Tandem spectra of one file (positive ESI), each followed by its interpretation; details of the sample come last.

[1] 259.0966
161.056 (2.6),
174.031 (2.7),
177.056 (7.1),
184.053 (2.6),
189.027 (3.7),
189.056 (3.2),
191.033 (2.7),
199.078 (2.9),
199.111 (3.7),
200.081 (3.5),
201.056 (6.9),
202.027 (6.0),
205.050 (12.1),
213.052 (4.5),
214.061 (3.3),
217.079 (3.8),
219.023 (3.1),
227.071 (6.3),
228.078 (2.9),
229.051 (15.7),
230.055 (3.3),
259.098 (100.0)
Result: Ion formula C15H15O4+; adduct and structure open. tR 1.6 min.
Ranked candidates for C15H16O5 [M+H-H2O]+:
- COc1cc2ccc(=O)oc2c2c1OC(C(C)(C)O)C2 (in silico), p=0.11
- Methoxy rutaretin, COc1c2c(cc3ccc(=O)oc13)CC(C(C)(C)O)O2, p=0.08
- COc1cc2oc(=O)ccc2c2c1CC(C(C)(C)O)O2, p=0.03
- not listed, p=0.78
Peaks:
- 259.098 = C15H15O4+ precursor
- 229.051 = C13H9O4+ (C2H6 lost)
- 227.071 = C14H11O3+ (CH4O lost)
- 205.050 = C11H9O4+ (C4H6 lost)
- 201.056 = C12H9O3+ (C3H6O lost)
- 191.033 = C10H7O4+ (C5H8 lost)
- 189.056 = C11H9O3+ (C4H6O lost)
- 177.056 = C10H9O3+ (C5H6O lost)

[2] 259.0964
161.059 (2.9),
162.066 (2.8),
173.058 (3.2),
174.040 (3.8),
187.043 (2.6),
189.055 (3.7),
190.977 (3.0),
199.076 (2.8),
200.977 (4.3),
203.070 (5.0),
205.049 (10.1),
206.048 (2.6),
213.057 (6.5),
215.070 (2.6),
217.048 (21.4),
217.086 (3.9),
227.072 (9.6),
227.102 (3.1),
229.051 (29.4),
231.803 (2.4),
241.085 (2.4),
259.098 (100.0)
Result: Ion formula C15H15O4+; adduct and structure open. tR 2.2 min.
Peaks:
- 259.098 = C15H15O4+ precursor
- 241.085 = C15H13O3+ (H2O lost)
- 229.051 = C13H9O4+ (C2H6 lost)
- 227.072 = C14H11O3+ (CH4O lost)
- 217.086 = C13H13O3+ (C2H2O lost)
- 217.048 = C12H9O4+ (C3H6 lost)
- 215.070 = C13H11O3+ (C2H4O lost)
- 213.057 = C13H9O3+ (C2H6O lost)
- 205.049 = C11H9O4+ (C4H6 lost)
- 203.070 = C12H11O3+ (C3H4O lost)
- 199.076 = C13H11O2+ (C2H4O2 lost)
- 189.055 = C11H9O3+ (C4H6O lost)
- 161.059 = C10H9O2+ (C5H6O2 lost)

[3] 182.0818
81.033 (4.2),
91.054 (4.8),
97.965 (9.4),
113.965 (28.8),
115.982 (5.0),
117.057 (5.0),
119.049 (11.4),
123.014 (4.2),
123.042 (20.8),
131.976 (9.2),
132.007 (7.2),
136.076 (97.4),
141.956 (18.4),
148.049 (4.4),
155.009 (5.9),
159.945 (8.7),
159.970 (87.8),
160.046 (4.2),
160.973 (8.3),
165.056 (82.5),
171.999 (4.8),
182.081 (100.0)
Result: Best structure, with high confidence: Tyrosine, NC(Cc1ccc(O)cc1)C(=O)O (C9H11NO3, [M+H]+). tR 0.4 min.
Ranked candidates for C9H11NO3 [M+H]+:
- Tyrosine, NC(Cc1ccc(O)cc1)C(=O)O, p=0.91
- not listed, p=0.09
Peaks:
- 182.081 = C9H12NO3+ precursor
- 165.056 = C9H9O3+ (NH3 lost)
- 136.076 = C8H10NO+ tyrosine immonium
- 119.049 = C8H7O+ (CH5NO2 lost)
- 91.054 = C7H7+ benzyl/tropylium
- 81.033 = C5H5O+ (C4H7NO2 lost)

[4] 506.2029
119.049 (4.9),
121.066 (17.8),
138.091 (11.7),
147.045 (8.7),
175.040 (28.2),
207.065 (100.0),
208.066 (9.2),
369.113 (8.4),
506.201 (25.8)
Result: Ion C25H32NO10+, likely [M+H]+ of C25H31NO10; structure open. tR 2.2 min.
Ranked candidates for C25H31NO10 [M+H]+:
- COc1cc(C=CC(=O)OCC2OC(Oc3ccc(CCN)cc3)C(O)C(O)C2O)cc(OC)c1O (in silico), p=0.19
- not listed, p=0.81
Peaks:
- 506.201 = C25H32NO10+ precursor
- 207.065 = C11H11O4+
- 175.040 = C10H7O3+
- 147.045 = C9H7O2+
- 138.091 = C8H12NO+
- 121.066 = C8H9O+
- 119.049 = C8H7O+

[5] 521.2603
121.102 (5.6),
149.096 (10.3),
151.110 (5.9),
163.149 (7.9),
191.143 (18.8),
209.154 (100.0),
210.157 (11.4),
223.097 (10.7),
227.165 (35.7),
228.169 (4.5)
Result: Ion C24H41O12+, likely [M+H]+ of C24H40O12; structure open. tR 2.0 min.
Peaks:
- 227.165 = C13H23O3+
- 223.097 = C12H15O4+
- 209.154 = C13H21O2+
- 191.143 = C13H19O+
- 163.149 = C12H19+
- 149.096 = C10H13O+
- 121.102 = C9H13+

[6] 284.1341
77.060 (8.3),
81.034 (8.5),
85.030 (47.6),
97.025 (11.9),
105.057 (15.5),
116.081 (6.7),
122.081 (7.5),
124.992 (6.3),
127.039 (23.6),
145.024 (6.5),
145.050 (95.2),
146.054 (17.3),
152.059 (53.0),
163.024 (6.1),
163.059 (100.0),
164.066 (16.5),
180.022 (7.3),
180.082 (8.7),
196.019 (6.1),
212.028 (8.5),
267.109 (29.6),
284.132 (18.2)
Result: Ion C10H22NO8+, likely [M+NH4]+ of C10H18O8; structure open. tR 0.6 min.
Peaks:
- 284.132 = C10H22NO8+ precursor
- 267.109 = C10H19O8+ (NH3 lost)
- 163.059 = C6H11O5+ (C4H11NO3 lost)
- 145.050 = C6H9O4+ (C4H13NO4 lost)
- 127.039 = C6H7O3+ (C4H15NO5 lost)
- 85.030 = C4H5O2+ (C6H17NO6 lost)
- 81.034 = C5H5O+
- 77.060 = C3H9O2+

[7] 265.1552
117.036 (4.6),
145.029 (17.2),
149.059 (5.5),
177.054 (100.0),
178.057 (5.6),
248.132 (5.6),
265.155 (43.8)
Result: Level 2: Feruloylputrescine | C14H20N2O3 | [M+H]+ | COc1cc(C=CC(=O)NCCCCN)ccc1O. tR 1.5 min.
Peaks:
- 265.155 = C14H21N2O3+ precursor
- 177.054 = C10H9O3+ feruloyl acylium
- 149.059 = C9H9O2+ (C5H12N2O lost)
- 145.029 = C9H5O2+ (C5H16N2O lost)

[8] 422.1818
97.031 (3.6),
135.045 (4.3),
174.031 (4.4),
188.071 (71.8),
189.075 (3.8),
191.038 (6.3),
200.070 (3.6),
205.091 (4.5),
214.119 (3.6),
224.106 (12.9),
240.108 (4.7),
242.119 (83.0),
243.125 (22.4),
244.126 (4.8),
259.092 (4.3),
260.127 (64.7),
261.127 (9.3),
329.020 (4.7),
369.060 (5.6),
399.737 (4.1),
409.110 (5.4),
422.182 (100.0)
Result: Ion C21H28NO8+, likely [M+H]+ of C21H27NO8; structure open. Class: Quinolines and derivatives. tR 2.5 min.
Peaks:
- 422.182 = C21H28NO8+ precursor
- 261.127 = C19H17O+ (C2H11NO7 lost)
- 260.127 = C15H18NO3+ (C6H10O5 lost)
- 242.119 = C15H16NO2+ (C6H12O6 lost)
- 240.108 = C8H18NO7+ (C13H10O lost)
- 224.106 = C15H14NO+ (C6H14O7 lost)
- 200.070 = C12H10NO2+
- 188.071 = C11H10NO2+
- 135.045 = C8H7O2+

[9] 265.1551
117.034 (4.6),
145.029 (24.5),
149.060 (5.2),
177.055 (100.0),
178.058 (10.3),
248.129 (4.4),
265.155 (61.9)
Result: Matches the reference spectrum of Feruloylputrescine. Formula C14H20N2O3, ion [M+H]+, structure COc1cc(C=CC(=O)NCCCCN)ccc1O. Stereochemistry is not determined. tR 1.5 min.
Peaks:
- 265.155 = C14H21N2O3+ precursor
- 248.129 = C14H18NO3+ (NH3 lost)
- 177.055 = C10H9O3+ feruloyl acylium
- 149.060 = C9H9O2+ (C5H12N2O lost)
- 145.029 = C9H5O2+ (C5H16N2O lost)
- 117.034 = C8H5O+ (C6H16N2O2 lost)

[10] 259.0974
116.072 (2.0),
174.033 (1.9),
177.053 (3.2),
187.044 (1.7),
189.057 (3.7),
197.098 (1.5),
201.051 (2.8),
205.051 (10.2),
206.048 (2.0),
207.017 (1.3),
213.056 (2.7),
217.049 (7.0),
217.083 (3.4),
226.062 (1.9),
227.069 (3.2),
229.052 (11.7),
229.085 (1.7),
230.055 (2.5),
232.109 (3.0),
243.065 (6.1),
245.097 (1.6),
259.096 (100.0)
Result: Ion formula C15H15O4+; adduct and structure open. tR 0.9 min.
Peaks:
- 259.096 = C15H15O4+ precursor
- 243.065 = C14H11O4+ (CH4 lost)
- 229.085 = C14H13O3+ (CH2O lost)
- 229.052 = C13H9O4+ (C2H6 lost)
- 227.069 = C14H11O3+ (CH4O lost)
- 217.049 = C12H9O4+ (C3H6 lost)
- 213.056 = C13H9O3+ (C2H6O lost)
- 205.051 = C11H9O4+ (C4H6 lost)
- 197.098 = C14H13O+ (CH2O3 lost)
- 177.053 = C10H9O3+ (C5H6O lost)

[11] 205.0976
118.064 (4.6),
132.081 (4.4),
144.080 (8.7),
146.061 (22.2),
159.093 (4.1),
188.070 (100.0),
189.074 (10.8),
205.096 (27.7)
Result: Level 2: Tryptophan | C11H12N2O2 | [M+H]+ | NC(Cc1c[nH]c2ccccc12)C(=O)O Alternative with the same formula: O=C(O)CNCc1c[nH]c2ccccc12. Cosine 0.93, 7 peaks. tR 1.3 min.
Peaks:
- 205.096 = C11H13N2O2+ precursor
- 188.070 = C11H10NO2+ (NH3 lost)
- 159.093 = C10H11N2+ (CH2O2 lost)
- 146.061 = C9H8NO+ (C2H5NO lost)
- 144.080 = C10H10N+ (CH3NO2 lost)
- 132.081 = C9H10N+ (C2H3NO2 lost)
- 118.064 = C8H8N+ (C3H5NO2 lost)

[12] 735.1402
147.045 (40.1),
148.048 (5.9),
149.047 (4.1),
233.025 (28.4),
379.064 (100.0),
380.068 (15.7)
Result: Ion formula C30H32NaO20+; adduct and structure open. tR 1.4 min.
Peaks:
- 147.045 = C9H7O2+

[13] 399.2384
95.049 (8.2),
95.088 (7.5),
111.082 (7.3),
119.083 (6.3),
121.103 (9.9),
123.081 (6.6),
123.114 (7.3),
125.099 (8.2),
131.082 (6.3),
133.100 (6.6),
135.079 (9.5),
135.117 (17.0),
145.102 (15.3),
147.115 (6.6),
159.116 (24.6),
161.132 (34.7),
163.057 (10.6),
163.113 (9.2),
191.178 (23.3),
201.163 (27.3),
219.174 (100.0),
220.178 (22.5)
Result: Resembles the [M+H]+ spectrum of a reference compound (CC1=C(CCC(C)OC2OC(CO)C(O)C(O)C2O)C(C)(C)CC(=O)C1, m/z 373.2221); the precursor differs by +C2H2. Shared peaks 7, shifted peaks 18. Ion C21H35O7+, neutral C21H34O7. The formula is firmer than the structure. tR 2.5 min.
Peaks:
- 219.174 = C15H23O+ (C6H12O6 lost)
- 201.163 = C15H21+ (C6H14O7 lost)
- 191.178 = C14H23+
- 163.113 = C11H15O+
- 161.132 = C12H17+
- 159.116 = C12H15+
- 145.102 = C11H13+
- 135.117 = C10H15+
- 135.079 = C9H11O+
- 133.100 = C10H13+
- 123.081 = C8H11O+
- 95.049 = C6H7O+

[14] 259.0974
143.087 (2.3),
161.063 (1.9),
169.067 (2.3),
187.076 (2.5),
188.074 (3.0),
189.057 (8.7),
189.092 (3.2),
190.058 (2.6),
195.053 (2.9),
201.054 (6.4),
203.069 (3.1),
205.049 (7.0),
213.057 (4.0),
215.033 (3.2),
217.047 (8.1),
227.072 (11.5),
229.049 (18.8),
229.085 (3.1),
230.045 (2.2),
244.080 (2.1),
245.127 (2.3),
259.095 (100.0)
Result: Ion C15H15O4+, likely [M+H]+ of C15H14O4; structure open. tR 2.3 min.
Ranked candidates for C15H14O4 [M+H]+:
- 5-Methoxyseselin, COc1cc2c(c3oc(=O)ccc13)C=CC(C)(C)O2, p=0.16
- Xanthoxyletin, COc1c2c(cc3oc(=O)ccc13)OC(C)(C)C=C2, p=0.11
- Alloxanthoxyletin, COc1cc2oc(=O)ccc2c2c1C=CC(C)(C)O2, p=0.05
- not listed, p=0.68
Peaks:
- 259.095 = C15H15O4+ precursor
- 229.085 = C14H13O3+ (CH2O lost)
- 229.049 = C13H9O4+ (C2H6 lost)
- 227.072 = C14H11O3+ (CH4O lost)
- 215.033 = C12H7O4+ (C3H8 lost)
- 213.057 = C13H9O3+ (C2H6O lost)
- 205.049 = C11H9O4+ (C4H6 lost)
- 203.069 = C12H11O3+ (C3H4O lost)
- 201.054 = C12H9O3+ (C3H6O lost)
- 189.092 = C12H13O2+ (C3H2O2 lost)
- 189.057 = C11H9O3+ (C4H6O lost)
- 187.076 = C12H11O2+ (C3H4O2 lost)
- 169.067 = C12H9O+ (C3H6O3 lost)
- 143.087 = C11H11+ (C4H4O4 lost)

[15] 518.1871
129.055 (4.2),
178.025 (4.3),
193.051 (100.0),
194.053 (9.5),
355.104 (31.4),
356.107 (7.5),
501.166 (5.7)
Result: Ion C22H32NO13+, likely [M+NH4]+ of C22H28O13; structure open. Class: Coumarins and derivatives. tR 1.7 min.
Ranked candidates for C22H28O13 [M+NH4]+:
- COc1cc2ccc(=O)oc2cc1OC1OC(COC2OC(C)C(O)C(O)C2O)C(O)C(O)C1O, p=0.19
- COc1cc2oc(=O)ccc2cc1OC1OC(COC2OC(C)C(O)C(O)C2O)C(O)C(O)C1O (in silico), p=0.03
- not listed, p=0.78
Peaks:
- 355.104 = C16H19O9+ (C6H13NO4 lost)
- 193.051 = C10H9O4+
- 129.055 = C6H9O3+

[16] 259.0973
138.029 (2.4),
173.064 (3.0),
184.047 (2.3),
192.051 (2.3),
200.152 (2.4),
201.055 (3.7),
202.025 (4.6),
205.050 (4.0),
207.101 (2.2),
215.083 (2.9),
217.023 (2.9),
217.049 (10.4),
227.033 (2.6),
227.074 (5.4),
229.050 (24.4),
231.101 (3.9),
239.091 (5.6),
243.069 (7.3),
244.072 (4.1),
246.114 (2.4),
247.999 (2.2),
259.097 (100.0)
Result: Ion formula C15H15O4+; adduct and structure open. tR 1.7 min.
Ranked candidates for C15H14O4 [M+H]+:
- 5-Methoxyseselin, COc1cc2c(c3oc(=O)ccc13)C=CC(C)(C)O2, p=0.23
- Alloxanthoxyletin, COc1cc2oc(=O)ccc2c2c1C=CC(C)(C)O2, p=0.10
- 5-methoxy-2,2-dimethylpyrano[3,2-h]chromen-9-one, COc1cc2ccc(=O)oc2c2c1C=CC(C)(C)O2, p=0.08
- Xanthoxyletin, COc1c2c(cc3oc(=O)ccc13)OC(C)(C)C=C2, p=0.07
- 3-methoxy-8,8-dimethylpyrano[2,3-f]chromen-2-one, COc1cc2ccc3c(c2oc1=O)C=CC(C)(C)O3, p=0.06
- not listed, p=0.46
Peaks:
- 259.097 = C15H15O4+ precursor
- 231.101 = C14H15O3+ (CO lost)
- 229.050 = C13H9O4+ (C2H6 lost)
- 217.049 = C12H9O4+ (C3H6 lost)
- 205.050 = C11H9O4+ (C4H6 lost)
- 201.055 = C12H9O3+ (C3H6O lost)

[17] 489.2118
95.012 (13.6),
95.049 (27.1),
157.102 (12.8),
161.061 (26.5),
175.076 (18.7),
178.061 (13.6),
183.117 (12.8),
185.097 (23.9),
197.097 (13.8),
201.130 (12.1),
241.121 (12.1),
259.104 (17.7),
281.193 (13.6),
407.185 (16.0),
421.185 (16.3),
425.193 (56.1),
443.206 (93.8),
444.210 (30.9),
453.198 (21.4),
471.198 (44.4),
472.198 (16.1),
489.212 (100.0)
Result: Ion C26H33O9+, likely [M+H]+ of C26H32O9; structure open. tR 2.2 min.
Ranked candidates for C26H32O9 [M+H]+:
- Limonoate A-ring-lactone, CC1(C)OC2CC(=O)OCC23C1CC(=O)C1(C)C3CCC(C)(C(O)c2ccoc2)C12OC2C(=O)O, p=0.07
- CC1(C)OC(=O)CC(O)C2(C)C1CC(=O)C1(C)C2C(O)CC2(C)C(c3ccoc3)OC(=O)C3OC321, p=0.05
- isolimonoic acid, CC1(C)OCC2(C(O)CC(=O)O)C1CC(=O)C1(C)C2CCC2(C)C(c3ccoc3)OC(=O)C3OC321, p=0.05
- Ichangin, CC(C)(O)C1CC(=O)C2(C)C(CCC3(C)C(c4ccoc4)OC(=O)C4OC432)C12COC(=O)CC2O, p=0.04
- not listed, p=0.79
Peaks:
- 489.212 = C26H33O9+ precursor
- 471.198 = C26H31O8+ (H2O lost)
- 443.206 = C25H31O7+ (CH2O2 lost)
- 425.193 = C25H29O6+ (CH2O2 + H2O lost)
- 421.185 = C22H29O8+ (C4H4O lost)
- 407.185 = C25H27O5+ (CH6O4 lost)
- 281.193 = C20H25O+
- 259.104 = C8H19O9+
- 241.121 = C16H17O2+
- 197.097 = C14H13O+
- 185.097 = C13H13O+
- 183.117 = C14H15+
- 175.076 = C11H11O2+
- 161.061 = C10H9O2+
- 157.102 = C12H13+
- 95.049 = C6H7O+
- 95.012 = C5H3O2+

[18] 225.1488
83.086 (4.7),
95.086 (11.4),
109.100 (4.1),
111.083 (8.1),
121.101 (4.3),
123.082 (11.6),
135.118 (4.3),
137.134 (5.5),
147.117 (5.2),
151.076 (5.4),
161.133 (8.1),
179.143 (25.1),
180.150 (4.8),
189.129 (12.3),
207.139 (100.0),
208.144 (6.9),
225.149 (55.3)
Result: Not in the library, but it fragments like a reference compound (CC(C(=O)O)=C1CCC2(C)CCC(O)C(C)C2C1=O) offset by -42.0106 = -C2H2O. (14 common, 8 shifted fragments) Likely C13H20O3, observed as [M+H]+. The link is tentative. tR 2.2 min.
Peaks:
- 225.149 = C13H21O3+ precursor
- 207.139 = C13H19O2+ (H2O lost)
- 189.129 = C13H17O+ (2 H2O lost)
- 179.143 = C12H19O+ (CH2O2 lost)
- 161.133 = C12H17+ (CH2O2 + H2O lost)
- 147.117 = C11H15+ (C2H6O3 lost)
- 135.118 = C10H15+ (C3H6O3 lost)
- 123.082 = C8H11O+ (C5H10O2 lost)
- 121.101 = C9H13+ (C4H8O3 lost)
- 109.100 = C8H13+ (C5H8O3 lost)
- 95.086 = C7H11+ (C6H10O3 lost)
- 83.086 = C6H11+ (C7H10O3 lost)

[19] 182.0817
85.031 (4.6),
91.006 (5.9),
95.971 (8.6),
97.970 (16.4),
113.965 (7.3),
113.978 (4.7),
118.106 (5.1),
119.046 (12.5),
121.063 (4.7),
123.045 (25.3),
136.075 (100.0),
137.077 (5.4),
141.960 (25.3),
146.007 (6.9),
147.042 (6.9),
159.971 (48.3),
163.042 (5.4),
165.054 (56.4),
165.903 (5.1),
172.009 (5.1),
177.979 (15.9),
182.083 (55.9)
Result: Best structure, with high confidence: Tyrosine, NC(Cc1ccc(O)cc1)C(=O)O (C9H11NO3, [M+H]+). Class: Carboxylic acids and derivatives. tR 0.3 min.
Ranked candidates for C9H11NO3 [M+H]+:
- Tyrosine, NC(Cc1ccc(O)cc1)C(=O)O, p=0.91
- not listed, p=0.09
Peaks:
- 182.083 = C9H12NO3+ precursor
- 165.054 = C9H9O3+ (NH3 lost)
- 136.075 = C8H10NO+ tyrosine immonium
- 123.045 = C7H7O2+ (C2H5NO lost)

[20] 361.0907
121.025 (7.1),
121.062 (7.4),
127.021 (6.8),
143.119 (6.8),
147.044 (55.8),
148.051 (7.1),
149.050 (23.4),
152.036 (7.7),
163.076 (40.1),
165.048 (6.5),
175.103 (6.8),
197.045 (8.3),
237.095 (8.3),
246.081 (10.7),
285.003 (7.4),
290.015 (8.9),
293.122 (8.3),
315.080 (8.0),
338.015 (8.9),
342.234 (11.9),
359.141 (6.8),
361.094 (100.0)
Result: No annotation. tR 1.5 min.

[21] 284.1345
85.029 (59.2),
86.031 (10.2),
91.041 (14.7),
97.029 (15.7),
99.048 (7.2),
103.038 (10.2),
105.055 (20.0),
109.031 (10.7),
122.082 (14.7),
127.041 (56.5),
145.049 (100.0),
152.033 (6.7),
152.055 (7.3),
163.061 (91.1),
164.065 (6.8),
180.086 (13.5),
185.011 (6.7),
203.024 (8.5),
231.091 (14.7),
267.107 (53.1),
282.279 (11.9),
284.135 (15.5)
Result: Ion C10H22NO8+, likely [M+NH4]+ of C10H18O8; structure open. tR 0.6 min.
Peaks:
- 284.135 = C10H22NO8+ precursor
- 267.107 = C10H19O8+ (NH3 lost)
- 180.086 = C6H14NO5+ (C4H8O3 lost)
- 163.061 = C6H11O5+ (C4H11NO3 lost)
- 152.055 = C4H10NO5+ (C6H12O3 lost)
- 152.033 = C7H6NO3+ (C3H16O5 lost)
- 145.049 = C6H9O4+ (C4H13NO4 lost)
- 127.041 = C6H7O3+ (C4H15NO5 lost)
- 105.055 = C4H9O3+ (C6H13NO5 lost)
- 103.038 = C4H7O3+ (C6H15NO5 lost)
- 97.029 = C5H5O2+ (C5H17NO6 lost)
- 85.029 = C4H5O2+ (C6H17NO6 lost)

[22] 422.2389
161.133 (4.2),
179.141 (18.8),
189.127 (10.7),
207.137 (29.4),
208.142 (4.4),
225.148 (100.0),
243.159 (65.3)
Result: Ion C19H36NO9+, likely [M+NH4]+ of C19H32O9; structure open. tR 2.3 min.
Peaks:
- 243.159 = C13H23O4+ (C6H13NO5 lost)
- 225.148 = C13H21O3+ (C6H15NO6 lost)
- 207.137 = C13H19O2+
- 189.127 = C13H17O+
- 161.133 = C12H17+

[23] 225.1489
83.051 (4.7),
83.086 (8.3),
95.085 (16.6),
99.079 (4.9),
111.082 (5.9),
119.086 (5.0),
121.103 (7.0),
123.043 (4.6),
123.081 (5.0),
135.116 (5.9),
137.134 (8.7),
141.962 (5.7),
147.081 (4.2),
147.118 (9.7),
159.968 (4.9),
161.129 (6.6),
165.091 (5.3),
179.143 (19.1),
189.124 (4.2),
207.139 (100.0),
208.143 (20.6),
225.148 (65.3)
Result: Ion formula C13H21O3+; adduct and structure open. tR 2.2 min.
Peaks:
- 225.148 = C13H21O3+ precursor
- 207.139 = C13H19O2+ (H2O lost)
- 179.143 = C12H19O+ (CH2O2 lost)
- 165.091 = C10H13O2+ (C3H8O lost)
- 147.118 = C11H15+ (C2H6O3 lost)
- 147.081 = C10H11O+ (C3H10O2 lost)
- 137.134 = C10H17+ (C3H4O3 lost)
- 135.116 = C10H15+ (C3H6O3 lost)
- 123.081 = C8H11O+ (C5H10O2 lost)
- 123.043 = C7H7O2+ (C6H14O lost)
- 119.086 = C9H11+ (C4H10O3 lost)
- 111.082 = C7H11O+ (C6H10O2 lost)
- 99.079 = C6H11O+ (C7H10O2 lost)
- 95.085 = C7H11+ (C6H10O3 lost)
- 83.086 = C6H11+ (C7H10O3 lost)

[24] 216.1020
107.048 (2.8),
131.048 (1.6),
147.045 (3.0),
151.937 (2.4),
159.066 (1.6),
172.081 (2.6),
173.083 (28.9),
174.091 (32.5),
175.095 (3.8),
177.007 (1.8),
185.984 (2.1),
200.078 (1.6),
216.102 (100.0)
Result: Ion C13H14NO2+, likely [M+H]+ of C13H13NO2; structure open. tR 1.8 min.
Ranked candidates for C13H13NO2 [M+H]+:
- CC(=O)Cc1cc(=O)c2ccccc2n1C (in silico), p=0.18
- not listed, p=0.82
Peaks:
- 216.102 = C13H14NO2+ precursor
- 174.091 = C11H12NO+ (C2H2O lost)
- 147.045 = C9H7O2+ (C4H7N lost)
- 131.048 = C9H7O+ (C4H7NO lost)
- 107.048 = C7H7O+ (C6H7NO lost)

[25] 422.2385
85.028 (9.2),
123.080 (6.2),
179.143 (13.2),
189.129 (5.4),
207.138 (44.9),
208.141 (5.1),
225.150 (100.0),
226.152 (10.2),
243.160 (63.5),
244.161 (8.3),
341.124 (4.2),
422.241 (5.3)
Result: Ion C19H36NO9+, likely [M+NH4]+ of C19H32O9; structure open. tR 2.2 min.
Peaks:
- 422.241 = C19H36NO9+ precursor
- 243.160 = C13H23O4+ (C6H13NO5 lost)
- 225.150 = C13H21O3+ (C6H15NO6 lost)
- 207.138 = C13H19O2+
- 179.143 = C12H19O+
- 123.080 = C8H11O+
- 85.028 = C4H5O2+

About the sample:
Sample origin: Citrus sinensis
Instrument: maXis 4G
Preparation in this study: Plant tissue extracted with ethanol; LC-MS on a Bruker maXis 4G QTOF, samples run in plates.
Strain: Valencia
Health: Unclassified
Genotype: rootstock: Swingle
Hlb disease rating: 2
Material: Roots
Dataset: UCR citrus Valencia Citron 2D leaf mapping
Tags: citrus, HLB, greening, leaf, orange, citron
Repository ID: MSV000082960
